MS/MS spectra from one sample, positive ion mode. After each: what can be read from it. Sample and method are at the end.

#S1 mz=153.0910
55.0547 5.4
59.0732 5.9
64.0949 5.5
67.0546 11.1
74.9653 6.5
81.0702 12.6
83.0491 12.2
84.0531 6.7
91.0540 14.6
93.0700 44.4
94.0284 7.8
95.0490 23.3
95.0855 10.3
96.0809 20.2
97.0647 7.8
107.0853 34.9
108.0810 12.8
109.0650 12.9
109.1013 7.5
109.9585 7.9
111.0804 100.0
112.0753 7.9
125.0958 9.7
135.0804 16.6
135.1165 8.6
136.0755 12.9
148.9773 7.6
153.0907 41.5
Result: Ion formula C9H13O2+; adduct and structure open. (p = 1.00). RT 436 s.
Peak formulas, by exact mass: 55.0547 = C4H7+ (C5H6O2 lost) | 67.0546 = C5H7+ (C4H6O2 lost) | 81.0702 = C6H9+ (C3H4O2 lost) | 83.0491 = C5H7O+ (C4H6O lost) | 91.0540 = C7H7+ (C2H6O2 lost) | 93.0700 = C7H9+ (C2H4O2 lost) | 95.0490 = C6H7O+ (C3H6O lost) | 95.0855 = C7H11+ (C2H2O2 lost) | 97.0647 = C6H9O+ (C3H4O lost) | 107.0853 = C8H11+ (CH2O2 lost) | 109.0650 = C7H9O+ (C2H4O lost) | 109.1013 = C8H13+ (CO2 lost) | 111.0804 = C7H11O+ (C2H2O lost) | 125.0958 = C8H13O+ (CO lost) | 135.0804 = C9H11O+ (H2O lost) | 153.0907 = precursor

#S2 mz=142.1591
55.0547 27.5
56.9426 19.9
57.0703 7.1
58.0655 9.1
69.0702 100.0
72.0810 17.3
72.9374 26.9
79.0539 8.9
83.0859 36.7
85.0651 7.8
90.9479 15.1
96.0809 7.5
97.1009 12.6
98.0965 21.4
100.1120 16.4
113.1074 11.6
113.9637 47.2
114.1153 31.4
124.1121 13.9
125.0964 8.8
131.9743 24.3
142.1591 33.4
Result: Ion formula C9H20N+; adduct and structure open. (p = 1.00). RT 437 s.
Peak formulas, by exact mass: 55.0547 = C4H7+ (C5H13N lost) | 57.0703 = C4H9+ (C5H11N lost) | 58.0655 = C3H8N+ (C6H12 lost) | 69.0702 = C5H9+ (C4H11N lost) | 72.0810 = C4H10N+ (C5H10 lost) | 83.0859 = C6H11+ (C3H9N lost) | 97.1009 = C7H13+ (C2H7N lost) | 98.0965 = C6H12N+ (C3H8 lost) | 100.1120 = C6H14N+ (C3H6 lost) | 142.1591 = precursor

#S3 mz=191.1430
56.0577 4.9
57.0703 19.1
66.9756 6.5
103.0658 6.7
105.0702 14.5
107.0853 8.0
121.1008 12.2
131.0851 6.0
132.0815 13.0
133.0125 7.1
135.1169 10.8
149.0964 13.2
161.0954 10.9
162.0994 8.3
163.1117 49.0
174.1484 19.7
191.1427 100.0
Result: Ion formula C13H19O+; adduct and structure open. (p = 0.96). RT 470 s.
Peak formulas, by exact mass: 57.0703 = C4H9+ | 105.0702 = C8H9+ (C5H10O lost) | 107.0853 = C8H11+ (C5H8O lost) | 121.1008 = C9H13+ (C4H6O lost) | 131.0851 = C10H11+ (C3H8O lost) | 135.1169 = C10H15+ (C3H4O lost) | 149.0964 = C10H13O+ (C3H6 lost) | 161.0954 = C11H13O+ (C2H6 lost) | 163.1117 = C11H15O+ (C2H4 lost) | 191.1427 = precursor

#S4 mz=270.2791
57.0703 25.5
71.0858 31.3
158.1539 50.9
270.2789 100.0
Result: Ion C17H36NO+, likely [M+H]+ of C17H35NO; structure open. (p = 0.97). RT 471 s.
Possible structures for C17H35NO [M+H]+ (probability): N,N-bis(2-ethylhexyl)formamide, CCCCC(CC)CN(C=O)CC(CC)CCCC, p=0.28 | N,N-dioctylformamide, CCCCCCCCN(C=O)CCCCCCCC, p=0.06 | N-octylnonanamide, CCCCCCCCNC(=O)CCCCCCCC, p=0.04 | something else, p=0.62
Peak formulas, by exact mass: 57.0703 = C4H9+ | 71.0858 = C5H11+ | 158.1539 = C9H20NO+ | 270.2789 = precursor

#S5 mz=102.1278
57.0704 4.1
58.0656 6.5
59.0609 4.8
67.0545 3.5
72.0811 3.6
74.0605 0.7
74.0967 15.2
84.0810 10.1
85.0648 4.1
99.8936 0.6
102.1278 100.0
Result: Ion C6H16N+, likely [M+H]+ of C6H15N; structure open. (p = 0.93). RT 475 s.
Possible structures for C6H15N [M+H]+ (probability): Triethylamine, CCN(CC)CC, p=0.49 | N,N-dimethylbutylamine, CCCCN(C)C, p=0.04 | hexylamine, CCCCCCN, p=0.03 | something else, p=0.44
Peak formulas, by exact mass: 57.0704 = C4H9+ (C2H7N lost) | 58.0656 = C3H8N+ (C3H8 lost) | 72.0811 = C4H10N+ (C2H6 lost) | 74.0967 = C4H12N+ (C2H4 lost) | 102.1278 = precursor

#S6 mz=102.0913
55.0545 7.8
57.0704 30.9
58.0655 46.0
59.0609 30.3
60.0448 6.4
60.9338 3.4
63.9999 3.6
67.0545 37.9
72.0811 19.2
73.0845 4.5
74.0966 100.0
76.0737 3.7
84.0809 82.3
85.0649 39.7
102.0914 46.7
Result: Ion formula C5H12NO+; adduct and structure open. Possibly formed in the source. (p = 1.00). RT 482 s.
Peak formulas, by exact mass: 55.0545 = C4H7+ (CH5NO lost) | 57.0704 = C4H9+ (CH3NO lost) | 58.0655 = C3H8N+ (C2H4O lost) | 60.0448 = C2H6NO+ (C3H6 lost) | 67.0545 = C5H7+ (H2O + NH3 lost) | 72.0811 = C4H10N+ (CH2O lost) | 74.0966 = C4H12N+ (CO lost) | 84.0809 = C5H10N+ (H2O lost) | 85.0649 = C5H9O+ (NH3 lost) | 102.0914 = precursor

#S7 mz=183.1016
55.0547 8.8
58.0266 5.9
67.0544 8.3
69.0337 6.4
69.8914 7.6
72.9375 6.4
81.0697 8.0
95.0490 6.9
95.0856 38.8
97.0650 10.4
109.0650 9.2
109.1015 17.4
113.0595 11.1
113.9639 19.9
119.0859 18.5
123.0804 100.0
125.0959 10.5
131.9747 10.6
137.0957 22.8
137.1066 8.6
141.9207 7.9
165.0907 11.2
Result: Ion formula C10H15O3+; adduct and structure open. (p = 1.00). RT 482 s.
Peak formulas, by exact mass: 55.0547 = C4H7+ | 67.0544 = C5H7+ | 69.0337 = C4H5O+ | 81.0697 = C6H9+ | 95.0490 = C6H7O+ (C4H8O2 lost) | 95.0856 = C7H11+ (C3H4O3 lost) | 97.0650 = C6H9O+ (C4H6O2 lost) | 109.0650 = C7H9O+ (C3H6O2 lost) | 109.1015 = C8H13+ (C2H2O3 lost) | 113.0595 = C6H9O2+ (C4H6O lost) | 119.0859 = C9H11+ (CH2O2 + H2O lost) | 123.0804 = C8H11O+ (C2H4O2 lost) | 125.0959 = C8H13O+ (C2H2O2 lost) | 137.0957 = C9H13O+ (CH2O2 lost) | 165.0907 = C10H13O2+ (H2O lost)

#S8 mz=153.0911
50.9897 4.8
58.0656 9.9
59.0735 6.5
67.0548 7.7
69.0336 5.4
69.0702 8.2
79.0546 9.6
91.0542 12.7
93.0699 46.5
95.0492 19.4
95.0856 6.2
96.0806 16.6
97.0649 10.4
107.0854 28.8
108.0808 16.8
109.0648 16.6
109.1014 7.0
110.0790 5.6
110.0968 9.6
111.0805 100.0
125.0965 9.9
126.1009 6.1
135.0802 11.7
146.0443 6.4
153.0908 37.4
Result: Ion formula C9H13O2+; adduct and structure open. (p = 1.00). RT 496 s.
Peak formulas, by exact mass: 67.0548 = C5H7+ (C4H6O2 lost) | 69.0336 = C4H5O+ (C5H8O lost) | 69.0702 = C5H9+ (C4H4O2 lost) | 79.0546 = C6H7+ (C3H6O2 lost) | 91.0542 = C7H7+ (C2H6O2 lost) | 93.0699 = C7H9+ (C2H4O2 lost) | 95.0492 = C6H7O+ (C3H6O lost) | 95.0856 = C7H11+ (C2H2O2 lost) | 97.0649 = C6H9O+ (C3H4O lost) | 107.0854 = C8H11+ (CH2O2 lost) | 109.0648 = C7H9O+ (C2H4O lost) | 109.1014 = C8H13+ (CO2 lost) | 111.0805 = C7H11O+ (C2H2O lost) | 125.0965 = C8H13O+ (CO lost) | 135.0802 = C9H11O+ (H2O lost) | 153.0908 = precursor

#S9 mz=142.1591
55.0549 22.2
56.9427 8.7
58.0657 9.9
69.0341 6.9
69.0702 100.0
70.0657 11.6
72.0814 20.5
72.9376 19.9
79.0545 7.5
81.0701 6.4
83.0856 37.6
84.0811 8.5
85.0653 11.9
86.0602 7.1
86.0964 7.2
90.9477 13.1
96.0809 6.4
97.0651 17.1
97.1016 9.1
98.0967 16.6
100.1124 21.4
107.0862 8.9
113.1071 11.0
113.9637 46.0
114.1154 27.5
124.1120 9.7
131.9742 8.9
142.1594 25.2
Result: Ion formula C9H20N+; adduct and structure open. (p = 1.00). RT 498 s.
Peak formulas, by exact mass: 55.0549 = C4H7+ (C5H13N lost) | 58.0657 = C3H8N+ (C6H12 lost) | 69.0702 = C5H9+ (C4H11N lost) | 70.0657 = C4H8N+ (C5H12 lost) | 72.0814 = C4H10N+ (C5H10 lost) | 83.0856 = C6H11+ (C3H9N lost) | 84.0811 = C5H10N+ (C4H10 lost) | 86.0964 = C5H12N+ (C4H8 lost) | 97.1016 = C7H13+ (C2H7N lost) | 98.0967 = C6H12N+ (C3H8 lost) | 100.1124 = C6H14N+ (C3H6 lost) | 142.1594 = precursor

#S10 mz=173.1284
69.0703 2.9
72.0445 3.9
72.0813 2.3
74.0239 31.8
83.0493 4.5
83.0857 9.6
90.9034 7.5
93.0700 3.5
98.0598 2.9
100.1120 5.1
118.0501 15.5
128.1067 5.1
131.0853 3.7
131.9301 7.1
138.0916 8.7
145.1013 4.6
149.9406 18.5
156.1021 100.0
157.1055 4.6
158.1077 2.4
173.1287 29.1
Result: Level 4: C8H16N2O2 | [M+H]+. RT 523 s.
Peak formulas, by exact mass: 74.0239 = C2H4NO2+ (C6H13N lost) | 83.0493 = C5H7O+ (C3H10N2O lost) | 83.0857 = C6H11+ (C2H6N2O2 lost) | 100.1120 = C6H14N+ (C2H3NO2 lost) | 128.1067 = C7H14NO+ (CH3NO lost) | 138.0916 = C8H12NO+ (H2O + NH3 lost) | 156.1021 = C8H14NO2+ (NH3 lost) | 173.1287 = precursor

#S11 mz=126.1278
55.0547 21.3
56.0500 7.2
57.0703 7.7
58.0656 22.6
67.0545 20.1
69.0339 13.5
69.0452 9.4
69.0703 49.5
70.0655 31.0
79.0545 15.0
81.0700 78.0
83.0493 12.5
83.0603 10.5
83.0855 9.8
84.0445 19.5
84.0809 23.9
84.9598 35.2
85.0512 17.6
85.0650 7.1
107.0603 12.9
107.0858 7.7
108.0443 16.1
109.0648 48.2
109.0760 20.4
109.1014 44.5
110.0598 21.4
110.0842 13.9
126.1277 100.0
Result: Ion formula C8H16N+; adduct and structure open. (p = 0.98). RT 530 s.
Peak formulas, by exact mass: 55.0547 = C4H7+ (C4H9N lost) | 56.0500 = C3H6N+ (C5H10 lost) | 57.0703 = C4H9+ (C4H7N lost) | 58.0656 = C3H8N+ (C5H8 lost) | 67.0545 = C5H7+ (C3H9N lost) | 69.0703 = C5H9+ (C3H7N lost) | 70.0655 = C4H8N+ (C4H8 lost) | 81.0700 = C6H9+ (C2H7N lost) | 83.0855 = C6H11+ (C2H5N lost) | 84.0809 = C5H10N+ (C3H6 lost) | 109.1014 = C8H13+ (NH3 lost) | 126.1277 = precursor

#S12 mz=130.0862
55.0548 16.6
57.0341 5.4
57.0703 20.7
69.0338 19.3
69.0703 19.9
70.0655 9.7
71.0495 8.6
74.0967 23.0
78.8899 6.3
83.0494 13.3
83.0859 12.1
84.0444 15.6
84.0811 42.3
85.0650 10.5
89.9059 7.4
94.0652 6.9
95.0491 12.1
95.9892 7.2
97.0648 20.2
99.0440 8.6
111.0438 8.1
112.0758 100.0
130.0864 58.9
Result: Ion formula C6H12NO2+; adduct and structure open. (p = 0.99). RT 531 s.
Peak formulas, by exact mass: 55.0548 = C4H7+ (C2H5NO2 lost) | 57.0341 = C3H5O+ (C3H7NO lost) | 57.0703 = C4H9+ (C2H3NO2 lost) | 69.0338 = C4H5O+ (C2H7NO lost) | 69.0703 = C5H9+ (CH3NO2 lost) | 70.0655 = C4H8N+ (C2H4O2 lost) | 71.0495 = C4H7O+ (C2H5NO lost) | 74.0967 = C4H12N+ (C2O2 lost) | 83.0494 = C5H7O+ (CH5NO lost) | 84.0444 = C4H6NO+ (C2H6O lost) | 84.0811 = C5H10N+ (CH2O2 lost) | 85.0650 = C5H9O+ (CH3NO lost) | 94.0652 = C6H8N+ (2 H2O lost) | 95.0491 = C6H7O+ (H2O + NH3 lost) | 99.0440 = C5H7O2+ (CH5N lost) | 112.0758 = C6H10NO+ (H2O lost) | 130.0864 = precursor

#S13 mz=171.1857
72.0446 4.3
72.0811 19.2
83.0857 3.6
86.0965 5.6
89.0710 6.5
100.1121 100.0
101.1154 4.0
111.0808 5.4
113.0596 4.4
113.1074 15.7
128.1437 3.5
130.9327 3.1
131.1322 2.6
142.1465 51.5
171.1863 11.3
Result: Ion C10H23N2+, likely [M+H]+ of C10H22N2; structure open. (p = 0.73). RT 544 s.
Peak formulas, by exact mass: 72.0811 = C4H10N+ (C6H13N lost) | 86.0965 = C5H12N+ (C5H11N lost) | 100.1121 = C6H14N+ (C4H9N lost) | 113.1074 = C6H13N2+ (C4H10 lost) | 171.1863 = precursor

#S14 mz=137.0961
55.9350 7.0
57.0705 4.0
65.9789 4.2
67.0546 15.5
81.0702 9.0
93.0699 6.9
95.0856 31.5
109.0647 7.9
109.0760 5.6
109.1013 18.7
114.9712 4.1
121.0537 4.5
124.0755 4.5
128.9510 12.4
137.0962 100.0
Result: Ion formula C9H13O+; adduct and structure open. (p = 1.00). RT 548 s.
Peak formulas, by exact mass: 57.0705 = C4H9+ (C5H4O lost) | 67.0546 = C5H7+ (C4H6O lost) | 81.0702 = C6H9+ (C3H4O lost) | 93.0699 = C7H9+ (C2H4O lost) | 95.0856 = C7H11+ (C2H2O lost) | 109.0647 = C7H9O+ (C2H4 lost) | 109.1013 = C8H13+ (CO lost) | 137.0962 = precursor

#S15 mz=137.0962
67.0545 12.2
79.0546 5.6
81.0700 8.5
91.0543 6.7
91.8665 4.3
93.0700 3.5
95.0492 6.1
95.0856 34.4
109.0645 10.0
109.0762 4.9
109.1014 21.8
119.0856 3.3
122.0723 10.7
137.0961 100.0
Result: Ion formula C9H13O+; adduct and structure open. (p = 1.00). RT 578 s.
Peak formulas, by exact mass: 67.0545 = C5H7+ (C4H6O lost) | 79.0546 = C6H7+ (C3H6O lost) | 81.0700 = C6H9+ (C3H4O lost) | 91.0543 = C7H7+ (C2H6O lost) | 93.0700 = C7H9+ (C2H4O lost) | 95.0492 = C6H7O+ (C3H6 lost) | 95.0856 = C7H11+ (C2H2O lost) | 109.0645 = C7H9O+ (C2H4 lost) | 109.1014 = C8H13+ (CO lost) | 119.0856 = C9H11+ (H2O lost) | 122.0723 = C8H10O+• | 137.0961 = precursor

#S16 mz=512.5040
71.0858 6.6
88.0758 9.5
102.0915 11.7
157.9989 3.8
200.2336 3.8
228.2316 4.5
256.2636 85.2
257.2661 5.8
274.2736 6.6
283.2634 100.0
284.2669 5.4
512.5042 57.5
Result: Ion formula C32H66NO3+; adduct and structure open. (p = 0.99). RT 579 s.
Peak formulas, by exact mass: 71.0858 = C5H11+ | 88.0758 = C4H10NO+ | 102.0915 = C5H12NO+ | 228.2316 = C14H30NO+ | 256.2636 = C16H34NO+ | 274.2736 = C16H36NO2+ | 283.2634 = C18H35O2+ | 512.5042 = precursor

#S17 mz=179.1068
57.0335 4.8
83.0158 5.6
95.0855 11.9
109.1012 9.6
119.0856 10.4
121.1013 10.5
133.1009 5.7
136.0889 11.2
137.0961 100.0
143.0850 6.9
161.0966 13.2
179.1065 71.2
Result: Ion formula C11H15O2+; adduct and structure open. (p = 1.00). RT 585 s.
Peak formulas, by exact mass: 57.0335 = C3H5O+ | 95.0855 = C7H11+ (C4H4O2 lost) | 109.1012 = C8H13+ (C3H2O2 lost) | 119.0856 = C9H11+ (C2H4O2 lost) | 121.1013 = C9H13+ (C2H2O2 lost) | 133.1009 = C10H13+ (CH2O2 lost) | 136.0889 = C9H12O+• | 137.0961 = C9H13O+ (C2H2O lost) | 143.0850 = C11H11+ (2 H2O lost) | 161.0966 = C11H13O+ (H2O lost) | 179.1065 = precursor

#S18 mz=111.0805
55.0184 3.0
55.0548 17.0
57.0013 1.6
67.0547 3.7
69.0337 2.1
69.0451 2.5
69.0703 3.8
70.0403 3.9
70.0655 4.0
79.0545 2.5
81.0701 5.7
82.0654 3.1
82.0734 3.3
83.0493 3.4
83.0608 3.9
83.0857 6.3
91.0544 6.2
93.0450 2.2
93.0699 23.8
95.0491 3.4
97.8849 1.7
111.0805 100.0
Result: The ion is best explained as C7H11O+. RT 607 s.
Peak formulas, by exact mass: 55.0184 = C3H3O+ (C4H8 lost) | 55.0548 = C4H7+ (C3H4O lost) | 67.0547 = C5H7+ (C2H4O lost) | 69.0337 = C4H5O+ (C3H6 lost) | 69.0703 = C5H9+ (C2H2O lost) | 79.0545 = C6H7+ (CH4O lost) | 81.0701 = C6H9+ (CH2O lost) | 83.0493 = C5H7O+ (C2H4 lost) | 83.0857 = C6H11+ (CO lost) | 93.0699 = C7H9+ (H2O lost) | 95.0491 = C6H7O+ (CH4 lost) | 111.0805 = precursor

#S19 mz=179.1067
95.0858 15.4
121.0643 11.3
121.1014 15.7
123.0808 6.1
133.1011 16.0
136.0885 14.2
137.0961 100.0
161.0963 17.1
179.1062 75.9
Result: Ion C11H15O2+, likely [M+H]+ of C11H14O2; structure open. (p = 0.94). RT 615 s.
Peak formulas, by exact mass: 95.0858 = C7H11+ (C4H4O2 lost) | 121.0643 = C8H9O+ (C3H6O lost) | 121.1014 = C9H13+ (C2H2O2 lost) | 123.0808 = C8H11O+ (C3H4O lost) | 133.1011 = C10H13+ (CH2O2 lost) | 136.0885 = C9H12O+• | 137.0961 = C9H13O+ (C2H2O lost) | 161.0963 = C11H13O+ (H2O lost) | 179.1062 = precursor

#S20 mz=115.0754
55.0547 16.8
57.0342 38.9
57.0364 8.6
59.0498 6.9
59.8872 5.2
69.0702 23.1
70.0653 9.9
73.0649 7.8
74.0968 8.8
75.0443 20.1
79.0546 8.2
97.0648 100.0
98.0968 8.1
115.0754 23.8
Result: Ion C6H11O2+, likely [M+H]+ of C6H10O2; structure open. (p = 0.97). RT 616 s.
Possible structures for C6H10O2 [M+H]+ (probability): Hexane-2,5-dione, CC(=O)CCC(C)=O, p=0.19 | 4-hydroxyhex-4-en-2-one, CC=C(O)CC(C)=O, p=0.08 | 1-prop-1-en-2-yloxypropan-2-one, C=C(C)OCC(C)=O, p=0.04 | something else, p=0.69
Peak formulas, by exact mass: 55.0547 = C4H7+ (C2H4O2 lost) | 57.0342 = C3H5O+ (C3H6O lost) | 59.0498 = C3H7O+ (C3H4O lost) | 69.0702 = C5H9+ (CH2O2 lost) | 73.0649 = C4H9O+ (C2H2O lost) | 75.0443 = C3H7O2+ (C3H4 lost) | 79.0546 = C6H7+ (2 H2O lost) | 97.0648 = C6H9O+ (H2O lost) | 115.0754 = precursor

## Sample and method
Organism or sample type: Pseudomonas psychrophila
Instrument: Q Exactive
Study design: Extracts of Pseudomonas psychrophila isolates from cheese were profiled by untargeted LC-MS/MS. Some cultures were grown with added iron (3 mM Fe), alongside blanks and standard mixes.
Preparation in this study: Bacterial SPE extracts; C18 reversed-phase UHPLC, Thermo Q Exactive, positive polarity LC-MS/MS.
Method: C18 RP, positive, Q Exactive
Dose: 3 mM
Treatment: 3 mM iron added
Dataset: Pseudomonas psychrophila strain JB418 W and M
